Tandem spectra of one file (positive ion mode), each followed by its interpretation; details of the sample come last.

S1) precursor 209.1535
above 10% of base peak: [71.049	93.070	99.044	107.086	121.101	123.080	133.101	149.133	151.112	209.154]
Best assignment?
The ion is C13H21O2+. (p = 1.00). Retention 168 s.
Peak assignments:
- 71.049 = C4H7O+
- 93.070 = C7H9+
- 99.044 = C5H7O2+
- 107.086 = C8H11+
- 121.101 = C9H13+ loss of C4H8O2
- 123.080 = C8H11O+ loss of C5H10O
- 133.101 = C10H13+ loss of C3H8O2
- 149.133 = C11H17+ loss of C2H4O2
- 151.112 = C10H15O+ loss of C3H6O
- 209.154 = C13H21O2+ precursor

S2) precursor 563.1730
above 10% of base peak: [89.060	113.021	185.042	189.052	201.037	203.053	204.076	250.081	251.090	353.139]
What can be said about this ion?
Likely formula C25H32O13 ([M+Na]+, ion C25H32NaO13+). (p = 0.95). Retention 166 s.
Peak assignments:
- 89.060 = C4H9O2+
- 113.021 = C3H6NaO3+
- 185.042 = C6H10NaO5+
- 189.052 = C9H10NaO3+
- 201.037 = C6H10NaO6+
- 203.053 = C6H12NaO6+
- 204.076 = C10H13NaO3+•
- 250.081 = C11H15NaO5+•
- 251.090 = C11H16NaO5+
- 353.139 = C21H21O5+

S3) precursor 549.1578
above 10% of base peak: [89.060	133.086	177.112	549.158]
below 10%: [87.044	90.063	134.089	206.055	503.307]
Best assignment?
Likely formula C24H30O13 ([M+Na]+, ion C24H30NaO13+). Class: Tannins. (p = 0.95). Retention 169 s.
Possible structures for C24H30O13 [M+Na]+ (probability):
- COc1cc(C(=O)OCC2OC(Oc3c(OC)cc(CO)cc3OC)C(O)C(O)C2O)cc(OC)c1O (in silico): 17%
- COc1cc(C(=O)OCC2OC(Oc3cc(OC)c(OC)c(OC)c3)C(O)C(O)C2O)cc(OC)c1O: 5%
- other: 78%
Peak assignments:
- 87.044 = C4H7O2+
- 89.060 = C4H9O2+
- 133.086 = C6H13O3+
- 177.112 = C8H17O4+
- 549.158 = C24H30NaO13+ precursor

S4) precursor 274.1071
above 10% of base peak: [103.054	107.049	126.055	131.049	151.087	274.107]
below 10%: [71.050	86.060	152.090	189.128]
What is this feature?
The ion is C15H16NO4+. (p = 1.00). Retention 167 s.
Possible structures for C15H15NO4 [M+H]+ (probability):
- Cc1cc(O)cc(=O)n1C(Cc1ccccc1)C(=O)O: 17%
- Cc1c(O)c(=O)ccn1C(Cc1ccccc1)C(=O)O: 16%
- other: 67%
Peak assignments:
- 71.050 = C4H7O+
- 86.060 = C4H8NO+
- 103.054 = C8H7+
- 107.049 = C7H7O+
- 126.055 = C6H8NO2+
- 131.049 = C9H7O+
- 274.107 = C15H16NO4+ precursor

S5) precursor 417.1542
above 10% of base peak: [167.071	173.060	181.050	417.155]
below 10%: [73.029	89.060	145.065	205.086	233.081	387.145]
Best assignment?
The ion is C22H25O8+. Class: Furanoid lignans. (p = 0.99). Retention 168 s.
Peak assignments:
- 73.029 = C3H5O2+
- 89.060 = C4H9O2+
- 145.065 = C10H9O+
- 167.071 = C9H11O3+
- 173.060 = C11H9O2+
- 181.050 = C9H9O4+
- 205.086 = C12H13O3+
- 233.081 = C13H13O4+
- 387.145 = C21H23O7+ loss of CH2O
- 417.155 = C22H25O8+ precursor

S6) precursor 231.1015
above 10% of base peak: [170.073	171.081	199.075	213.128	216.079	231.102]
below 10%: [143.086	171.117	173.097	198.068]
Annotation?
Level 4: C14H15O3+. Retention 167 s.
Peak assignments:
- 143.086 = C11H11+ loss of C3H4O3
- 170.073 = C12H10O+•
- 171.081 = C12H11O+ loss of C2H4O2
- 173.097 = C12H13O+ loss of C2H2O2
- 198.068 = C13H10O2+•
- 199.075 = C13H11O2+ loss of CH4O
- 216.079 = C13H12O3+•
- 231.102 = C14H15O3+ precursor

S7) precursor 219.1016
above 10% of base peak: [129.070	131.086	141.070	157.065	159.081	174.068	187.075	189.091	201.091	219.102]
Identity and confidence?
The ion is C13H15O3+. (p = 1.00). Retention 168 s.
Peak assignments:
- 129.070 = C10H9+ loss of C3H6O3
- 131.086 = C10H11+ loss of C3H4O3
- 141.070 = C11H9+ loss of C2H6O3
- 157.065 = C11H9O+ loss of C2H6O2
- 159.081 = C11H11O+ loss of C2H4O2
- 174.068 = C11H10O2+•
- 187.075 = C12H11O2+ loss of CH4O
- 189.091 = C12H13O2+ loss of CH2O
- 201.091 = C13H13O2+ loss of H2O
- 219.102 = C13H15O3+ precursor

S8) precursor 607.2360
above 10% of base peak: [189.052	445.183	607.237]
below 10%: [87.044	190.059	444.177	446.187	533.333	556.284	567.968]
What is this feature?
Likely formula C28H40O13 ([M+Na]+, ion C28H40NaO13+). Class: Lignan glycosides. (p = 0.96). Retention 169 s.
Possible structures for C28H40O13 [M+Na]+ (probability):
- COc1cc(CC(CO)C(CO)Cc2cc(OC)c(OC3OC(CO)C(O)C(O)C3O)c(OC)c2)cc(OC)c1O: 45%
- COCC(Cc1cc(OC)c(O)c(OC)c1)C(COC1OC(CO)C(O)C(O)C1O)Cc1cc(O)c(O)c(OC)c1: 4%
- COc1cc(CC(CO)C(COC2OC(CO)C(O)C(O)C2O)Cc2cc(OC)c(O)c(OC)c2)cc(OC)c1O: 3%
- other: 48%
Peak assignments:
- 87.044 = C4H7O2+
- 189.052 = C9H10NaO3+
- 444.177 = C22H29NaO8+•
- 445.183 = C22H30NaO8+
- 607.237 = C28H40NaO13+ precursor

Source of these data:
Sample origin: Homo sapiens
Instrument: Q Exactive
Method: C18 RP-UHPLC Q Exactive positive
Extract: 50% methanol
Material: feces
Swab type: S2
Data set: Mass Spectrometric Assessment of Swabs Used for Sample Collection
Keywords: Swab, metabolomics, GNPS, feces
Repository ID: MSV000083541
